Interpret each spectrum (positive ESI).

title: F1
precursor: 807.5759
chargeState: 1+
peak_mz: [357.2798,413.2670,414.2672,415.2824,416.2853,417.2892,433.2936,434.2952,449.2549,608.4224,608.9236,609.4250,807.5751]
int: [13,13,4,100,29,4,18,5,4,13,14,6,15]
Ion formula C48H80NaO8+; adduct and structure open. Retention time: 5.3 min.
Peak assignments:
- m/z 357.2798 C24H37O2+
- m/z 807.5751 C48H80NaO8+ precursor

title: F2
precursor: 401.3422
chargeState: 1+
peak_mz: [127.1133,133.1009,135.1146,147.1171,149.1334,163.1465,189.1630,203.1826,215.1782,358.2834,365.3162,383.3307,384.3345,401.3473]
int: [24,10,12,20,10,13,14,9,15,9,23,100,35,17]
Ion formula C27H45O2+; adduct and structure open. Retention time: 5.3 min.
Possible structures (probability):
- alfacalcidol, C=C1C(=CC=C2CCCC3(C)C2CCC3C(C)CCCC(C)C)CC(O)CC1O as [M+H]+ (10%)
- 7alpha,25-dihydroxycholesterol, CC(CCCC(C)(C)O)C1CCC2C3C(O)C=C4CC(O)CCC4(C)C3CCC12C as [M+H-H2O]+ (6%)
- 24,26-dihydroxycholesterol, CC(CO)C(O)CCC(C)C1CCC2C3CC=C4CC(O)CCC4(C)C3CCC12C as [M+H-H2O]+ (6%)
- 25-epoxycholesterol, CC(CCC1OC1(C)C)C1CCC2C3CC=C4CC(O)CCC4(C)C3CCC12C as [M+H]+ (6%)
- not listed (72%)
Peak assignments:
- m/z 133.1009 C10H13+
- m/z 147.1171 C11H15+
- m/z 149.1334 C11H17+
- m/z 189.1630 C14H21+
- m/z 215.1782 C16H23+
- m/z 383.3307 C27H43O+ loss of H2O

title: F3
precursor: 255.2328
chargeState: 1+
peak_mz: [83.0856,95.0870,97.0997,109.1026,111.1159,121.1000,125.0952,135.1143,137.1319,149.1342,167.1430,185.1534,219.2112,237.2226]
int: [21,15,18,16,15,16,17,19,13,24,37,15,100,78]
Ion formula C16H31O2+; adduct and structure open. Retention time: 5.6 min.
Peak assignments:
- m/z 83.0856 C6H11+
- m/z 109.1026 C8H13+
- m/z 111.1159 C8H15+
- m/z 121.1000 C9H13+
- m/z 125.0952 C8H13O+
- m/z 137.1319 C10H17+
- m/z 167.1430 C11H19O+ loss of C5H12O
- m/z 185.1534 C11H21O2+ loss of C5H10
- m/z 219.2112 C16H27+ loss of 2 H2O
- m/z 237.2226 C16H29O+ loss of H2O

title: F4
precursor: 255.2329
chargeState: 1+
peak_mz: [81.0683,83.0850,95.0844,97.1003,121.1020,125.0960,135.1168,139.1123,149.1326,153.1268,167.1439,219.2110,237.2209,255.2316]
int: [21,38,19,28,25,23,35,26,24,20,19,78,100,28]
Ion formula C16H31O2+; adduct and structure open. Retention time: 5.7 min.
Peak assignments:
- m/z 83.0850 C6H11+
- m/z 95.0844 C7H11+
- m/z 97.1003 C7H13+
- m/z 121.1020 C9H13+
- m/z 125.0960 C8H13O+
- m/z 135.1168 C10H15+
- m/z 139.1123 C9H15O+
- m/z 153.1268 C10H17O+
- m/z 167.1439 C11H19O+ loss of C5H12O
- m/z 219.2110 C16H27+ loss of 2 H2O
- m/z 237.2209 C16H29O+ loss of H2O
- m/z 255.2316 C16H31O2+ precursor

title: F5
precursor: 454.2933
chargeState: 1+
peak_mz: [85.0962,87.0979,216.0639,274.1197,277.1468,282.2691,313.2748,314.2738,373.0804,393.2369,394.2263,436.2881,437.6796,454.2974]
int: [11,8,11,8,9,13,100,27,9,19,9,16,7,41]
[M+H]+ of LPE 16:0, C21H44NO7P (rule-based lipid annotation). The spectrum gives chain length, not branching or attachment site. Retention time: 5.9 min.
Peak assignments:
- m/z 313.2748 C19H37O3+
- m/z 454.2974 C21H45NO7P+ precursor

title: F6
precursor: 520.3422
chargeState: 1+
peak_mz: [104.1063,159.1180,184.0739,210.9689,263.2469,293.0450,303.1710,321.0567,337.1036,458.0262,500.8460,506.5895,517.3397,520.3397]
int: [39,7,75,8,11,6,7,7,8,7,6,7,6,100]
LPC 18:2, C26H50NO7P, [M+H]+; lysophosphatidylcholine by its class-specific fragments. Double-bond position and branching are not determined. Retention time: 5.9 min.
Peak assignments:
- m/z 104.1063 C5H14NO+
- m/z 159.1180 C12H15+
- m/z 184.0739 C5H15NO4P+
- m/z 303.1710 C15H28O4P+
- m/z 520.3397 C26H51NO7P+ precursor

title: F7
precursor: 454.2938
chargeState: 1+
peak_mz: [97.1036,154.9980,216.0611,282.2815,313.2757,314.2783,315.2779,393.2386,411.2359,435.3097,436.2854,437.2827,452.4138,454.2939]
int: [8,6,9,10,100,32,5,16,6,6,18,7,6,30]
Lipid: LPE 16:0 (C21H44NO7P, [M+H]+). The spectrum gives chain length, not branching or attachment site. Retention time: 5.9 min.
Peak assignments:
- m/z 282.2815 C18H36NO+
- m/z 313.2757 C19H37O3+
- m/z 393.2386 C19H38O6P+ loss of C2H7NO
- m/z 436.2854 C21H43NO6P+ loss of H2O
- m/z 454.2939 C21H45NO7P+ precursor

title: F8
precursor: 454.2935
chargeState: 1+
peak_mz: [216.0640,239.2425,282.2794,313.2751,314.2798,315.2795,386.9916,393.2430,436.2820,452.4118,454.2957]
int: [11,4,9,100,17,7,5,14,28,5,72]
LPE 16:0, C21H44NO7P, [M+H]+; lysophosphatidylethanolamine by its class-specific fragments. Branching and the place of the chain on the backbone are not determined. Retention time: 5.9 min.
Peak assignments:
- m/z 282.2794 C18H36NO+
- m/z 313.2751 C19H37O3+
- m/z 393.2430 C19H38O6P+ loss of C2H7NO
- m/z 436.2820 C21H43NO6P+ loss of H2O
- m/z 454.2957 C21H45NO7P+ precursor

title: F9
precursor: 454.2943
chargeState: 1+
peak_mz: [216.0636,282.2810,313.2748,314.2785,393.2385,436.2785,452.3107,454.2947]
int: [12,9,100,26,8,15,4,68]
Fragments are those of a lysophosphatidylethanolamine. Mass fits LPE 16:0, C21H44NO7P, as [M+H]+. Branching and the place of the chain on the backbone are not determined. Retention time: 5.9 min.
Peak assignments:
- m/z 216.0636 C5H15NO6P+
- m/z 282.2810 C18H36NO+
- m/z 313.2748 C19H37O3+
- m/z 393.2385 C19H38O6P+ loss of C2H7NO
- m/z 454.2947 C21H45NO7P+ precursor

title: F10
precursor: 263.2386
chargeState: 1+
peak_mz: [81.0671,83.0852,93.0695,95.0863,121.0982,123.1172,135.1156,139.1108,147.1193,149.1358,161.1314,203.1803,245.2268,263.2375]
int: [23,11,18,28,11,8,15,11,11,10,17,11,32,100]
Ion formula C18H31O+; adduct and structure open. Retention time: 6.0 min.
Peak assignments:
- m/z 83.0852 C6H11+
- m/z 93.0695 C7H9+
- m/z 95.0863 C7H11+
- m/z 123.1172 C9H15+
- m/z 135.1156 C10H15+
- m/z 139.1108 C9H15O+
- m/z 161.1314 C12H17+
- m/z 203.1803 C15H23+ loss of C3H8O
- m/z 245.2268 C18H29+ loss of H2O
- m/z 263.2375 C18H31O+ precursor

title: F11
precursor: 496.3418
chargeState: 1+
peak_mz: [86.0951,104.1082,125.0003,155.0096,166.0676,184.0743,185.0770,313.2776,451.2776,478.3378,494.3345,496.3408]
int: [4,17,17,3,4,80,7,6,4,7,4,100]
[M+H]+ of LPC 16:0, C24H50NO7P (rule-based lipid annotation). Retention time: 6.1 min.
Peak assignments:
- m/z 86.0951 C5H12N+
- m/z 104.1082 C5H14NO+
- m/z 125.0003 C2H6O4P+
- m/z 155.0096 C3H8O5P+
- m/z 496.3408 C24H51NO7P+ precursor

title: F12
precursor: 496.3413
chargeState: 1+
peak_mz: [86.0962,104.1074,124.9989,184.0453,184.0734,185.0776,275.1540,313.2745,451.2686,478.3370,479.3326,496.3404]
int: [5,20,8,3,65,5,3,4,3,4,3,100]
Fragments are those of a lysophosphatidylcholine. Mass fits LPC 16:0, C24H50NO7P, as [M+H]+. Branching and the place of the chain on the backbone are not determined. Retention time: 6.1 min.
Peak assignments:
- m/z 86.0962 C5H12N+
- m/z 104.1074 C5H14NO+
- m/z 124.9989 C2H6O4P+
- m/z 184.0734 C5H15NO4P+
- m/z 313.2745 C19H37O3+
- m/z 496.3404 C24H51NO7P+ precursor

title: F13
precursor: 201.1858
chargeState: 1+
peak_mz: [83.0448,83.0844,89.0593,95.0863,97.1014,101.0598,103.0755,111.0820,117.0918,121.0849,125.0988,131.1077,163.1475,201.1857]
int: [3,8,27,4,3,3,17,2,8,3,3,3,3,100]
Ion formula C12H25O2+; adduct and structure open. Likely class: Fatty Acyls. Retention time: 6.1 min.
Peak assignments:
- m/z 83.0844 C6H11+
- m/z 95.0863 C7H11+
- m/z 97.1014 C7H13+
- m/z 101.0598 C5H9O2+
- m/z 103.0755 C5H11O2+ loss of C7H14
- m/z 117.0918 C6H13O2+ loss of C6H12
- m/z 131.1077 C7H15O2+ loss of C5H10
- m/z 201.1857 C12H25O2+ precursor

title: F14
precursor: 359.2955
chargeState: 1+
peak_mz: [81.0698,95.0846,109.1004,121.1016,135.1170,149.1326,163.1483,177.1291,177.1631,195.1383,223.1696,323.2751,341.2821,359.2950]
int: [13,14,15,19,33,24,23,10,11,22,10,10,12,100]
Ion formula C24H39O2+; adduct and structure open. Retention time: 6.1 min.
Peak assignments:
- m/z 81.0698 C6H9+
- m/z 95.0846 C7H11+
- m/z 109.1004 C8H13+
- m/z 121.1016 C9H13+
- m/z 135.1170 C10H15+
- m/z 149.1326 C11H17+
- m/z 163.1483 C12H19+
- m/z 177.1631 C13H21+
- m/z 195.1383 C12H19O2+
- m/z 223.1696 C14H23O2+
- m/z 323.2751 C24H35+ loss of 2 H2O
- m/z 341.2821 C24H37O+ loss of H2O
- m/z 359.2950 C24H39O2+ precursor

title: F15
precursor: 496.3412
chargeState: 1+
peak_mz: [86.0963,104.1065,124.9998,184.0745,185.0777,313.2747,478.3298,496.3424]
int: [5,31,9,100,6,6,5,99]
Lipid: LPC 16:0 (C24H50NO7P, [M+H]+). Retention time: 6.1 min.
Peak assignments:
- m/z 86.0963 C5H12N+
- m/z 104.1065 C5H14NO+
- m/z 124.9998 C2H6O4P+
- m/z 313.2747 C19H37O3+
- m/z 478.3298 C24H49NO6P+ loss of H2O
- m/z 496.3424 C24H51NO7P+ precursor

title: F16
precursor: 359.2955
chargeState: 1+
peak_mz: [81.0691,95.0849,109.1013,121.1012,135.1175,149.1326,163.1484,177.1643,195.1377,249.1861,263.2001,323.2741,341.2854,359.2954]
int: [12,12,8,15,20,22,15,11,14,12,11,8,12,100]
Ion formula C24H39O2+; adduct and structure open. Likely class: Steroids and steroid derivatives. Retention time: 6.1 min.
Peak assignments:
- m/z 81.0691 C6H9+
- m/z 95.0849 C7H11+
- m/z 109.1013 C8H13+
- m/z 121.1012 C9H13+
- m/z 135.1175 C10H15+
- m/z 149.1326 C11H17+
- m/z 163.1484 C12H19+
- m/z 177.1643 C13H21+
- m/z 195.1377 C12H19O2+
- m/z 249.1861 C16H25O2+
- m/z 263.2001 C17H27O2+ loss of C7H12
- m/z 323.2741 C24H35+ loss of 2 H2O
- m/z 341.2854 C24H37O+ loss of H2O
- m/z 359.2954 C24H39O2+ precursor

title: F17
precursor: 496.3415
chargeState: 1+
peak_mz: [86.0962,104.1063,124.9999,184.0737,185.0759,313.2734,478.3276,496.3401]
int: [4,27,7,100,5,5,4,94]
LPC 16:0, C24H50NO7P, [M+H]+; lysophosphatidylcholine by its class-specific fragments. The spectrum gives chain length, not branching or attachment site. Retention time: 6.1 min.
Peak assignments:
- m/z 86.0962 C5H12N+
- m/z 104.1063 C5H14NO+
- m/z 124.9999 C2H6O4P+
- m/z 184.0737 C5H15NO4P+
- m/z 313.2734 C19H37O3+
- m/z 478.3276 C24H49NO6P+ loss of H2O
- m/z 496.3401 C24H51NO7P+ precursor

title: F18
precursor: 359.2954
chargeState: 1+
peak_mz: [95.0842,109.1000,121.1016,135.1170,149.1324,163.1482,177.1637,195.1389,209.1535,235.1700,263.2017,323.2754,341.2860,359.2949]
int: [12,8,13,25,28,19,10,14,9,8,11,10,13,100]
Ion formula C24H39O2+; adduct and structure open. Likely class: Steroids and steroid derivatives. Retention time: 6.2 min.
Peak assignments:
- m/z 109.1000 C8H13+
- m/z 121.1016 C9H13+
- m/z 135.1170 C10H15+
- m/z 149.1324 C11H17+
- m/z 163.1482 C12H19+
- m/z 177.1637 C13H21+
- m/z 195.1389 C12H19O2+
- m/z 209.1535 C13H21O2+
- m/z 235.1700 C15H23O2+
- m/z 263.2017 C17H27O2+ loss of C7H12
- m/z 323.2754 C24H35+ loss of 2 H2O
- m/z 341.2860 C24H37O+ loss of H2O
- m/z 359.2949 C24H39O2+ precursor

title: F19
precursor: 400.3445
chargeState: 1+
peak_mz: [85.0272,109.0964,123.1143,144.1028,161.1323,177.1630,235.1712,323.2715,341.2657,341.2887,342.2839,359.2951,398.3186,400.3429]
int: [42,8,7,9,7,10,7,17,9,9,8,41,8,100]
[M+H]+ of CAR 16:0, C23H45NO4 (rule-based lipid annotation). The spectrum gives chain length, not branching or attachment site. Retention time: 6.2 min.
Peak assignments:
- m/z 85.0272 C4H5O2+
- m/z 144.1028 C7H14NO2+
- m/z 161.1323 C12H17+
- m/z 177.1630 C13H21+
- m/z 400.3429 C23H46NO4+ precursor

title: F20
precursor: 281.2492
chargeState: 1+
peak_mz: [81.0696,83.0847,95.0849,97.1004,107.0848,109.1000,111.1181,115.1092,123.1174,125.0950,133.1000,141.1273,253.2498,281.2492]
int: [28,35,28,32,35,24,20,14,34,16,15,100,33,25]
Ion formula C18H33O2+; adduct and structure open. Retention time: 6.5 min.
Peak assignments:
- m/z 81.0696 C6H9+
- m/z 83.0847 C6H11+
- m/z 95.0849 C7H11+
- m/z 97.1004 C7H13+
- m/z 107.0848 C8H11+
- m/z 109.1000 C8H13+
- m/z 111.1181 C8H15+
- m/z 123.1174 C9H15+
- m/z 125.0950 C8H13O+
- m/z 133.1000 C10H13+
- m/z 141.1273 C9H17O+
- m/z 281.2492 C18H33O2+ precursor

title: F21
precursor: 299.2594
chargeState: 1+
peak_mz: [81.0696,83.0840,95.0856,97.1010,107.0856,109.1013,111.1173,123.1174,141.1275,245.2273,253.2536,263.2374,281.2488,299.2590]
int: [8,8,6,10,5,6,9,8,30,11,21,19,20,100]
Level 3: related to FA 18:2, with +H2O (+18.0106 Da). Ion formula C18H35O3+. The formula is firmer than the structure. Retention time: 6.5 min.
Peak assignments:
- m/z 81.0696 C6H9+
- m/z 95.0856 C7H11+
- m/z 97.1010 C7H13+
- m/z 107.0856 C8H11+
- m/z 109.1013 C8H13+
- m/z 111.1173 C8H15+
- m/z 123.1174 C9H15+
- m/z 141.1275 C9H17O+
- m/z 245.2273 C18H29+ loss of 3 H2O
- m/z 263.2374 C18H31O+ loss of 2 H2O
- m/z 281.2488 C18H33O2+ loss of H2O
- m/z 299.2590 C18H35O3+ precursor

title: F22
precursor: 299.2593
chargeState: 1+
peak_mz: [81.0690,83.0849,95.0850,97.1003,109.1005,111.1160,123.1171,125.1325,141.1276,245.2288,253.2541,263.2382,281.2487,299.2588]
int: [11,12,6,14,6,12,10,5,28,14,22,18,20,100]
Likely formula C18H34O3 ([M+H]+, ion C18H35O3+). Retention time: 6.5 min.
Possible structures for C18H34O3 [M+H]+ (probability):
- 10-Oxooctadecanoic acid, CCCCCCCCC(=O)CCCCCCCCC(=O)O (26%)
- FA 18:1+1O, CCCCCCCCC1OC1CCCCCCCC(=O)O (5%)
- not listed (69%)
Peak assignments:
- m/z 81.0690 C6H9+
- m/z 83.0849 C6H11+
- m/z 95.0850 C7H11+
- m/z 97.1003 C7H13+
- m/z 109.1005 C8H13+
- m/z 111.1160 C8H15+
- m/z 123.1171 C9H15+
- m/z 125.1325 C9H17+
- m/z 141.1276 C9H17O+
- m/z 253.2541 C17H33O+ loss of CH2O2
- m/z 263.2382 C18H31O+ loss of 2 H2O
- m/z 281.2487 C18H33O2+ loss of H2O
- m/z 299.2588 C18H35O3+ precursor

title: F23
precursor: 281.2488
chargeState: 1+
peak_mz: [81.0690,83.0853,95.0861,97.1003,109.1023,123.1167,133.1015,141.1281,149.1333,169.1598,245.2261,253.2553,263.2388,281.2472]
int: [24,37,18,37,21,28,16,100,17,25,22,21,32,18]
Ion formula C18H33O2+; adduct and structure open. Retention time: 6.5 min.
Peak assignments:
- m/z 81.0690 C6H9+
- m/z 83.0853 C6H11+
- m/z 95.0861 C7H11+
- m/z 97.1003 C7H13+
- m/z 109.1023 C8H13+
- m/z 123.1167 C9H15+
- m/z 133.1015 C10H13+
- m/z 141.1281 C9H17O+
- m/z 149.1333 C11H17+
- m/z 169.1598 C11H21O+
- m/z 245.2261 C18H29+ loss of 2 H2O
- m/z 263.2388 C18H31O+ loss of H2O
- m/z 281.2472 C18H33O2+ precursor

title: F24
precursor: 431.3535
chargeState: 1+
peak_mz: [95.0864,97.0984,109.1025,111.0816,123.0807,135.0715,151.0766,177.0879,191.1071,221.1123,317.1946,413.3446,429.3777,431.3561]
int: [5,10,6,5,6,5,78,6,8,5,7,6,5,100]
Ion formula C28H47O3+; adduct and structure open. Retention time: 6.6 min.
Peak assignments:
- m/z 95.0864 C7H11+
- m/z 109.1025 C8H13+
- m/z 111.0816 C7H11O+
- m/z 123.0807 C8H11O+
- m/z 151.0766 C9H11O2+
- m/z 191.1071 C12H15O2+
- m/z 413.3446 C28H45O2+ loss of H2O
- m/z 431.3561 C28H47O3+ precursor

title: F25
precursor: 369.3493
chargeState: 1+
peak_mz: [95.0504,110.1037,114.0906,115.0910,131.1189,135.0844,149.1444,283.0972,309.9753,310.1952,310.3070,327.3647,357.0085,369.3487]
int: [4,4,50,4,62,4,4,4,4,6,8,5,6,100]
Likely formula C22H44N2O2 ([M+H]+, ion C22H45N2O2+). Retention time: 6.7 min.
Possible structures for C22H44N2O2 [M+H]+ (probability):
- CCCCCCCCCCCCCCCC(=O)NCCCCNC(C)=O (in silico) (9%)
- not listed (91%)
Peak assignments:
- m/z 95.0504 C6H7O+
- m/z 114.0906 C6H12NO+
- m/z 131.1189 C6H15N2O+
- m/z 369.3487 C22H45N2O2+ precursor

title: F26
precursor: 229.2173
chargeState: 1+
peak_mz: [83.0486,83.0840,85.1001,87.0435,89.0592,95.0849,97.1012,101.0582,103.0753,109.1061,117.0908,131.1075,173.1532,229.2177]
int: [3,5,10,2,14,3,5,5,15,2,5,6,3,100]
Ion formula C14H29O2+; adduct and structure open. Likely class: Fatty Acyls. Retention time: 6.8 min.
Peak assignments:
- m/z 83.0486 C5H7O+
- m/z 85.1001 C6H13+
- m/z 87.0435 C4H7O2+
- m/z 95.0849 C7H11+
- m/z 97.1012 C7H13+
- m/z 103.0753 C5H11O2+
- m/z 117.0908 C6H13O2+
- m/z 131.1075 C7H15O2+ loss of C7H14
- m/z 173.1532 C10H21O2+ loss of C4H8
- m/z 229.2177 C14H29O2+ precursor

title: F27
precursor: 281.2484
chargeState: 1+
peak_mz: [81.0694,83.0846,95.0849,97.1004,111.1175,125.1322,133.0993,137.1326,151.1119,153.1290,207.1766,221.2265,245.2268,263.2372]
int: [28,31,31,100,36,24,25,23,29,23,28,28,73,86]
Ion formula C18H33O2+; adduct and structure open. Likely class: Fatty Acyls. Retention time: 7.2 min.
Peak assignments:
- m/z 81.0694 C6H9+
- m/z 83.0846 C6H11+
- m/z 95.0849 C7H11+
- m/z 97.1004 C7H13+
- m/z 111.1175 C8H15+
- m/z 125.1322 C9H17+
- m/z 137.1326 C10H17+
- m/z 151.1119 C10H15O+
- m/z 221.2265 C16H29+ loss of C2H4O2
- m/z 245.2268 C18H29+ loss of 2 H2O
- m/z 263.2372 C18H31O+ loss of H2O

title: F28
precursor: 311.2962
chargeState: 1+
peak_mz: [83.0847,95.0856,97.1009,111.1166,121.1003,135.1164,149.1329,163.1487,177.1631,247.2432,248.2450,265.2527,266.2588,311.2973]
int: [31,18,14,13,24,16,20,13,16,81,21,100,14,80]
Likely formula C20H38O2 ([M+H]+, ion C20H39O2+). Likely class: Fatty Acyls. Retention time: 7.5 min.
Peak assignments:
- m/z 83.0847 C6H11+
- m/z 95.0856 C7H11+
- m/z 97.1009 C7H13+
- m/z 111.1166 C8H15+
- m/z 121.1003 C9H13+
- m/z 135.1164 C10H15+
- m/z 149.1329 C11H17+
- m/z 163.1487 C12H19+
- m/z 247.2432 C18H31+ loss of C2H8O2
- m/z 265.2527 C18H33O+ loss of C2H6O
- m/z 311.2973 C20H39O2+ precursor

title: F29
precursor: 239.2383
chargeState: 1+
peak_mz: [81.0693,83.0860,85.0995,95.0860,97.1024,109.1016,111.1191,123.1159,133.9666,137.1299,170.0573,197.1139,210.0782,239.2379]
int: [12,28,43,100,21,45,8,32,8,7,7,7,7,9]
Ion formula C16H31O+; adduct and structure open. Likely class: Fatty Acyls. Retention time: 7.5 min.
Peak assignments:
- m/z 81.0693 C6H9+
- m/z 83.0860 C6H11+
- m/z 95.0860 C7H11+
- m/z 97.1024 C7H13+
- m/z 109.1016 C8H13+
- m/z 123.1159 C9H15+
- m/z 239.2379 C16H31O+ precursor

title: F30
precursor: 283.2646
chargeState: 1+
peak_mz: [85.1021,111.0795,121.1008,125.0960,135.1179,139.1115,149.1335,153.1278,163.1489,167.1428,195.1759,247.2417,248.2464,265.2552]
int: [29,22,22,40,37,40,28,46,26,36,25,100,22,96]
Ion formula C18H35O2+; adduct and structure open. Retention time: 7.6 min.
Peak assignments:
- m/z 85.1021 C6H13+
- m/z 111.0795 C7H11O+
- m/z 121.1008 C9H13+
- m/z 125.0960 C8H13O+
- m/z 135.1179 C10H15+
- m/z 139.1115 C9H15O+
- m/z 149.1335 C11H17+
- m/z 153.1278 C10H17O+
- m/z 167.1428 C11H19O+
- m/z 195.1759 C13H23O+ loss of C5H12O
- m/z 247.2417 C18H31+ loss of 2 H2O

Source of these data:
Organism: Homo sapiens
Instrument: impact
Study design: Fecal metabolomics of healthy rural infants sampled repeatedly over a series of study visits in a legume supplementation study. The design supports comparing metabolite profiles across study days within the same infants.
Time: day 18
Extract: ethanol-water (9:1)
Material: feces
Clinical group: healthy
Method: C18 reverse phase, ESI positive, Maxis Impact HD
Dataset: Malawi Legume Study
